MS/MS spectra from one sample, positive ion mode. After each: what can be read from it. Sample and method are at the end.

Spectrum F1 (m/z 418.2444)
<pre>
(201.112) 999 = C10H17O4+
(129.055) 579 = C6H9O3+
(111.044) 527 = C6H7O2+
(401.218) 301 = C20H33O8+ loss of NH3
(147.065) 297 = C6H11O4+
(183.102) 266 = C10H15O3+
(101.060) 221 = C5H9O2+
(329.160) 120 = C16H25O7+ loss of C4H11NO
(83.049) 66 = C5H7O+
(273.148) 58
(255.160) 56 = C14H23O4+ loss of C6H13NO4
(105.070) 49 = C8H9+
(107.086) 45 = C8H11+
(81.070) 44 = C6H9+
(119.086) 41 = C9H11+
(309.125) 41
(95.086) 40 = C7H11+
(109.101) 39
</pre>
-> The ion is C20H36NO8+. Confidence 1.00. Retention 9.5 min.

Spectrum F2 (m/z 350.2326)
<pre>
(315.196) 999 = C20H27O3+ loss of H2O + NH3
(287.201) 545 = C19H27O2+ loss of CH5NO2
(183.174) 502 = C12H23O+ loss of C8H9NO3
(333.207) 494 = C20H29O4+ loss of NH3
(297.185) 430 = C20H25O2+ loss of 2 H2O + NH3
(350.237) 262 = C20H32NO4+ precursor
(215.144) 244 = C15H19O+ loss of C5H13NO3
(269.190) 228 = C19H25O+ loss of CH7NO3
(213.128) 204
(95.086) 167 = C7H11+
(81.070) 162 = C6H9+
(187.148) 124 = C14H19+ loss of C6H13NO4
(173.133) 123 = C13H17+ loss of C7H15NO4
(113.096) 122 = C7H13O+
(255.174) 115 = C18H23O+ loss of C2H9NO3
(107.086) 105 = C8H11+
(109.101) 105 = C8H13+
(119.086) 101 = C9H11+
</pre>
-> C20H32NO4+; most likely C20H28O4 as [M+NH4]+. No structure assigned. Confidence 0.97. Retention 9.6 min.

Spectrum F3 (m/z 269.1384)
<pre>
(149.096) 999 = C10H13O+ loss of C4H8O4
(121.101) 540 = C9H13+ loss of C5H8O5
(177.091) 501 = C11H13O2+ loss of C3H8O3
(209.117) 379 = C12H17O3+ loss of C2H4O2
(237.112) 100 = C13H17O4+ loss of CH4O
(191.107) 98 = C12H15O2+ loss of C2H6O3
(181.122) 91 = C11H17O2+ loss of C3H4O3
(241.143) 74 = C13H21O4+ loss of CO
(131.086) 47 = C10H11+ loss of C4H10O5
(93.070) 34
(107.086) 22
(95.086) 20
</pre>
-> The ion is C14H21O5+. Confidence 1.00. Retention 9.4 min.

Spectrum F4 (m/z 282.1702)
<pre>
(201.091) 999 = C13H13O2+ loss of C2H11NO2
(173.096) 491 = C12H13O+ loss of C3H11NO3
(233.117) 239 = C14H17O3+ loss of CH7NO
(265.144) 74 = C15H21O4+ loss of NH3
(205.122) 41 = C13H17O2+ loss of C2H7NO2
(265.180) 38
(159.081) 37
(95.086) 34
(81.070) 32
(155.086) 32
(121.101) 27
(83.086) 24
(233.152) 22
</pre>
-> The ion is C15H24NO4+. Confidence 1.00. Retention 9.8 min.

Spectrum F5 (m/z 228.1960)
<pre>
(95.086) 999 = C7H11+ loss of C6H15NO2
(175.148) 652 = C13H19+ loss of 2 H2O + NH3
(109.101) 617 = C8H13+ loss of C5H13NO2
(81.070) 400 = C6H9+ loss of C7H17NO2
(83.086) 313 = C6H11+ loss of C7H15NO2
(193.159) 275 = C13H21O+ loss of H2O + NH3
(97.101) 253 = C7H13+ loss of C6H13NO2
(133.101) 228 = C10H13+ loss of C3H13NO2
(119.086) 209 = C9H11+ loss of C4H15NO2
(147.117) 141 = C11H15+ loss of C2H11NO2
(93.070) 131 = C7H9+ loss of C6H17NO2
(228.196) 118 = C13H26NO2+ precursor
(137.096) 116
(111.081) 111 = C7H11O+ loss of C6H15NO
(151.148) 110 = C11H19+ loss of C2H7NO2
(211.169) 93 = C13H23O2+ loss of NH3
(149.133) 92 = C11H17+ loss of C2H9NO2
(107.086) 90 = C8H11+ loss of C5H15NO2
</pre>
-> The ion is C13H26NO2+. Likely class: Fatty Acyls. Confidence 1.00. Retention 9.5 min.

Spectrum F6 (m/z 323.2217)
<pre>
(133.101) 999 = C10H13+ loss of C9H18O4
(231.175) 794 = C16H23O+ loss of C3H8O3
(147.117) 760 = C11H15+ loss of C8H16O4
(213.164) 752 = C16H21+ loss of C3H10O4
(121.101) 645 = C9H13+
(119.086) 530 = C9H11+
(323.223) 522 = C19H31O4+ precursor
(135.117) 436 = C10H15+ loss of C9H16O4
(105.070) 418 = C8H9+
(93.070) 392 = C7H9+
(145.101) 390 = C11H13+ loss of C8H18O4
(107.086) 389 = C8H11+
(81.070) 382 = C6H9+
(171.117) 361 = C13H15+ loss of C6H16O4
(91.054) 361 = C7H7+
(131.086) 359 = C10H11+ loss of C9H20O4
(95.086) 350 = C7H11+
(157.101) 288 = C12H13+ loss of C7H18O4
</pre>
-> The ion is C19H31O4+. Confidence 1.00. Retention 9.5 min.

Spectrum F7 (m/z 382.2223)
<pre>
(273.149) 999 = C17H21O3+ loss of C3H11NO3
(255.138) 699 = C17H19O2+ loss of C3H13NO4
(305.175) 382 = C18H25O4+ loss of C2H7NO2
(171.138) 355 = C10H19O2+
(365.196) 308 = C20H29O6+ loss of NH3
(347.185) 276 = C20H27O5+ loss of H2O + NH3
(287.164) 230 = C18H23O3+ loss of C2H9NO3
(227.143) 226
(229.159) 218 = C16H21O+ loss of C4H11NO5
(105.070) 197 = C8H9+
(245.154) 193 = C16H21O2+ loss of C4H11NO4
(209.133) 191 = C16H17+ loss of C4H15NO6
(319.191) 189 = C19H27O4+ loss of CH5NO2
(333.170) 187 = C19H25O5+ loss of CH7NO
(315.159) 181 = C19H23O4+ loss of CH9NO2
(145.101) 170 = C11H13+
(119.086) 165 = C9H11+
(291.160) 157
</pre>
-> C20H32NO6+; most likely C20H28O6 as [M+NH4]+. No structure assigned. Confidence 0.93. Retention 9.3 min.

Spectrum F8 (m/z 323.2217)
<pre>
(133.101) 999 = C10H13+ loss of C9H18O4
(213.164) 722 = C16H21+ loss of C3H10O4
(121.101) 697 = C9H13+
(231.174) 621 = C16H23O+ loss of C3H8O3
(147.117) 618 = C11H15+ loss of C8H16O4
(107.086) 552 = C8H11+
(119.086) 522 = C9H11+
(145.101) 518 = C11H13+ loss of C8H18O4
(93.070) 501 = C7H9+
(171.117) 494 = C13H15+ loss of C6H16O4
(81.070) 470 = C6H9+
(95.086) 459 = C7H11+
(105.070) 428 = C8H9+
(135.117) 412 = C10H15+ loss of C9H16O4
(131.086) 412 = C10H11+ loss of C9H20O4
(323.223) 385 = C19H31O4+ precursor
(245.154) 350 = C16H21O2+ loss of C3H10O2
(273.149) 338
</pre>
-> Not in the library, but it fragments like Normethandrone (CC1(O)CCC2C3CCC4=CC(=O)CCC4C3CCC21C) offset by +34.0055 = +H2O2. So [M+H]+ of C19H30O4. The link is tentative. Retention 9.4 min.

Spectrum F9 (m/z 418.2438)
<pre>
(201.112) 999 = C10H17O4+
(129.055) 519 = C6H9O3+
(111.044) 462 = C6H7O2+
(147.065) 273 = C6H11O4+
(401.217) 273 = C20H33O8+ loss of NH3
(183.102) 268 = C10H15O3+
(101.060) 193 = C5H9O2+
(329.160) 115
(255.159) 57 = C14H23O4+ loss of C6H13NO4
(83.049) 46 = C5H7O+
(311.149) 31
</pre>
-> Tentative: (AA-BD)2 cylic (C20H32O8, [M+NH4]+), O=C1CCCCC(=O)OCCCCOC(=O)CCCCC(=O)OCCCCO1, or a close isomer. Retention 9.6 min.

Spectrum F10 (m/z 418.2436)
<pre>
(201.112) 999 = C10H17O4+
(129.055) 547 = C6H9O3+
(111.044) 516 = C6H7O2+
(147.065) 290 = C6H11O4+
(401.219) 255
(101.060) 218 = C5H9O2+
(183.102) 218 = C10H15O3+
(329.159) 112 = C16H25O7+ loss of C4H11NO
(109.065) 105 = C7H9O+
(83.049) 64 = C5H7O+
(81.070) 58 = C6H9+
(255.159) 49 = C14H23O4+ loss of C6H13NO4
(126.091) 41
(107.086) 35
(311.149) 30
(119.086) 29
(133.101) 29
(109.101) 28
</pre>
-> The ion is C20H36NO8+. Confidence 1.00. Retention 9.3 min.

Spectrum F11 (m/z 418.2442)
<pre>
(201.112) 999 = C10H17O4+
(129.055) 535 = C6H9O3+
(111.044) 441 = C6H7O2+
(401.218) 304 = C20H33O8+ loss of NH3
(147.065) 267 = C6H11O4+
(183.102) 265 = C10H15O3+
(101.060) 182 = C5H9O2+
(329.160) 123 = C16H25O7+ loss of C4H11NO
(83.049) 68 = C5H7O+
(255.159) 60 = C14H23O4+ loss of C6H13NO4
(95.086) 40
(383.224) 39
(311.149) 36
(107.086) 30
(109.101) 28
(119.086) 27
(145.101) 27
(81.070) 26
</pre>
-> The ion is C20H36NO8+. Confidence 1.00. Retention 9.8 min.

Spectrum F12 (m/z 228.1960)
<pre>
(95.086) 999 = C7H11+ loss of C6H15NO2
(175.148) 694 = C13H19+ loss of 2 H2O + NH3
(109.101) 647 = C8H13+ loss of C5H13NO2
(81.070) 414 = C6H9+ loss of C7H17NO2
(83.086) 356 = C6H11+ loss of C7H15NO2
(193.159) 269 = C13H21O+ loss of H2O + NH3
(97.101) 266 = C7H13+ loss of C6H13NO2
(133.101) 238 = C10H13+ loss of C3H13NO2
(119.086) 197 = C9H11+ loss of C4H15NO2
(147.117) 135 = C11H15+ loss of C2H11NO2
(93.070) 128 = C7H9+ loss of C6H17NO2
(228.196) 116 = C13H26NO2+ precursor
(151.148) 112 = C11H19+ loss of C2H7NO2
(111.080) 102 = C7H11O+ loss of C6H15NO
(211.169) 87 = C13H23O2+ loss of NH3
(97.065) 87 = C6H9O+ loss of C7H17NO
(137.096) 86
(107.086) 83 = C8H11+ loss of C5H15NO2
</pre>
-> The ion is C13H26NO2+. Likely class: Fatty Acyls. Confidence 1.00. Retention 9.4 min.

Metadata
Source given for the study: environmental samples
Mass spectrometer: Q Exactive
Study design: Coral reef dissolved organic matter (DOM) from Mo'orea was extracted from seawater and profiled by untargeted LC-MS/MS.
Material: seawater DOM (PPL extract)
Setting: coral reef, Mo'orea
Method: Q Exactive LC-MS/MS, PPL extract
Study: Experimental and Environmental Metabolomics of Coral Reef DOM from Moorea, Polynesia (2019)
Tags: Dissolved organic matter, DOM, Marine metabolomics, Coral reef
